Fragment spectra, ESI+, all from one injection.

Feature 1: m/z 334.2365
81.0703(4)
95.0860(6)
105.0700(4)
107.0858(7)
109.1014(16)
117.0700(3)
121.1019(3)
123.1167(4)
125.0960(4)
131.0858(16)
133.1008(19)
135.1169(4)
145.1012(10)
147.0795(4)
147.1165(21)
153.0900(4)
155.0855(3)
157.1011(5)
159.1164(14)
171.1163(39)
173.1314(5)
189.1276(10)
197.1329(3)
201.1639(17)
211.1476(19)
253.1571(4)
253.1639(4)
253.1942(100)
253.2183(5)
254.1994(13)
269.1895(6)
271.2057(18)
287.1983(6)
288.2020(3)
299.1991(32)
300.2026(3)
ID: C20H32NO3+; most likely C20H28O3 as [M+NH4]+. No structure assigned. RT 559 s.
Ranked candidates for C20H28O3 [M+NH4]+: CC(C)(O)c1ccc2c(c1)CCC1C(C)(C(=O)O)CCCC21C (0.28); Majusanic acid E, CC(CO)c1ccc2c(c1)CCC1C(C)(C(=O)O)CCCC21C (0.04); something else (0.68)

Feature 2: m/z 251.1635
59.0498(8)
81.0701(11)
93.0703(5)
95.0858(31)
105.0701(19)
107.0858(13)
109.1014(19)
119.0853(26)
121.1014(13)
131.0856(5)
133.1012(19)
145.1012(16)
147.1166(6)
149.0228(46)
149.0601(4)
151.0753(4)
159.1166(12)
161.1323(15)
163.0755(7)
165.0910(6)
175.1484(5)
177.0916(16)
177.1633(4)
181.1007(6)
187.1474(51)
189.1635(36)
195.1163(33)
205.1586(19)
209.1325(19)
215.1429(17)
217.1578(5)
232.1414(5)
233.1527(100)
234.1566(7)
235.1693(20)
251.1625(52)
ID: C15H23O3+; most likely C15H22O3 as [M+H]+. No structure assigned. RT 546 s.

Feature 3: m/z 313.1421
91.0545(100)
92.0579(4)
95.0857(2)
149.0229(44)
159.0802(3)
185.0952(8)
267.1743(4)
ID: Ion formula C19H21O4+; adduct and structure open. RT 557 s.

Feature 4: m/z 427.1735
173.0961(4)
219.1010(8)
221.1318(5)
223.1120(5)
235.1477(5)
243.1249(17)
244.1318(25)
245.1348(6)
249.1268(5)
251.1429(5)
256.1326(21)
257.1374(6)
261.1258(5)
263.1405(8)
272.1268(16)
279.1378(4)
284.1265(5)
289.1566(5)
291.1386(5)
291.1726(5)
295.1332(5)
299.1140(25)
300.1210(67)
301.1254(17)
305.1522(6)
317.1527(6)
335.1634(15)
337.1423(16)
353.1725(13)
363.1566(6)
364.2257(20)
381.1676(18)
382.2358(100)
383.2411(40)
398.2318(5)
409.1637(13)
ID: Not annotated. RT 546 s.

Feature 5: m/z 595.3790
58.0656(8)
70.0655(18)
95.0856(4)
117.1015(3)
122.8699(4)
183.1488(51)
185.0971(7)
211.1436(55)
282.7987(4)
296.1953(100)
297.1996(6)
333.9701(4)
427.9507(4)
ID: C29H51N6O7+; most likely C29H50N6O7 as [M+H]+. No structure assigned. RT 548 s.

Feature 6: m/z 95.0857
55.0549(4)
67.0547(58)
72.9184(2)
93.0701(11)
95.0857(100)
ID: Ion formula C7H11+; adduct and structure open. RT 544 s.

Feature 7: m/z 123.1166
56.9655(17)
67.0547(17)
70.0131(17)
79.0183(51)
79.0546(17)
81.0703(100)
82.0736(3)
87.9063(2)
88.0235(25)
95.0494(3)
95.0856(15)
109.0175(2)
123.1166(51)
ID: Ion formula C9H15+; adduct and structure open. May be an in-source fragment. RT 545 s.

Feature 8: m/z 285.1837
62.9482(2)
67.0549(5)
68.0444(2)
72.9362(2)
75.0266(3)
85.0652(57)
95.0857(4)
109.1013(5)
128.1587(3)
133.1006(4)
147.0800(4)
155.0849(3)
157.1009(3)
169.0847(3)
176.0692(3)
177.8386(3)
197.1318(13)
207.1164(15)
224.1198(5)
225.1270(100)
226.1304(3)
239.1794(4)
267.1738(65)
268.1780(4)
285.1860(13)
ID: Ion formula C19H25O2+; adduct and structure open. RT 555 s.

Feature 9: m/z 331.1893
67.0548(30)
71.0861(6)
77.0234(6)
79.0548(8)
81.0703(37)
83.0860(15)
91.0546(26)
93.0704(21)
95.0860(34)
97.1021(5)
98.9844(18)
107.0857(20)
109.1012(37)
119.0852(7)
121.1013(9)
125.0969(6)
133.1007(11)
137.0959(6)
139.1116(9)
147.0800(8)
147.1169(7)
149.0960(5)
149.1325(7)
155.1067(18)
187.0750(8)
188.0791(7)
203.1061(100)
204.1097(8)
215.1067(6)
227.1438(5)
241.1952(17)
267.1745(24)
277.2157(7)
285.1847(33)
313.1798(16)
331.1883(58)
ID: Ion formula C20H27O4+; adduct and structure open. RT 559 s.

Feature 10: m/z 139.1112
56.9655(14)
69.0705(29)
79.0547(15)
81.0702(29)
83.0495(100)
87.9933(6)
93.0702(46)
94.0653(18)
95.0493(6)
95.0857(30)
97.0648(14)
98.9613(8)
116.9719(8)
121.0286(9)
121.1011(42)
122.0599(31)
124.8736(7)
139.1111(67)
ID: Ion formula C9H15O+; adduct and structure open. RT 551 s.

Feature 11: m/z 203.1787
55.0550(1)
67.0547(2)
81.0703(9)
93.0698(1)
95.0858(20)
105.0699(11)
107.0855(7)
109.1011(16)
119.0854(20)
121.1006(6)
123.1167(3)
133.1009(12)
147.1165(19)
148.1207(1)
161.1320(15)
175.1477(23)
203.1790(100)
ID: Ion formula C15H23+; adduct and structure open. RT 544 s.

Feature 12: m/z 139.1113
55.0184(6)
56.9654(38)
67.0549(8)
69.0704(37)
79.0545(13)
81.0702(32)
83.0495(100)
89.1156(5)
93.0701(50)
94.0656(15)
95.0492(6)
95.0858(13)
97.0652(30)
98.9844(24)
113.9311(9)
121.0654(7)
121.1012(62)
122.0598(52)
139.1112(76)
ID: Ion formula C9H15O+; adduct and structure open. RT 541 s.

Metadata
Listed for the study as a whole: Bacteria, Fungi
Acquired on: Q Exactive Plus
Study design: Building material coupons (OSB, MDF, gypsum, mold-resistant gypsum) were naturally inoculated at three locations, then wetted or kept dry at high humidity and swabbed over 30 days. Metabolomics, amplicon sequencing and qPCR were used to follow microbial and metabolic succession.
Material: building material coupon swab
Setting: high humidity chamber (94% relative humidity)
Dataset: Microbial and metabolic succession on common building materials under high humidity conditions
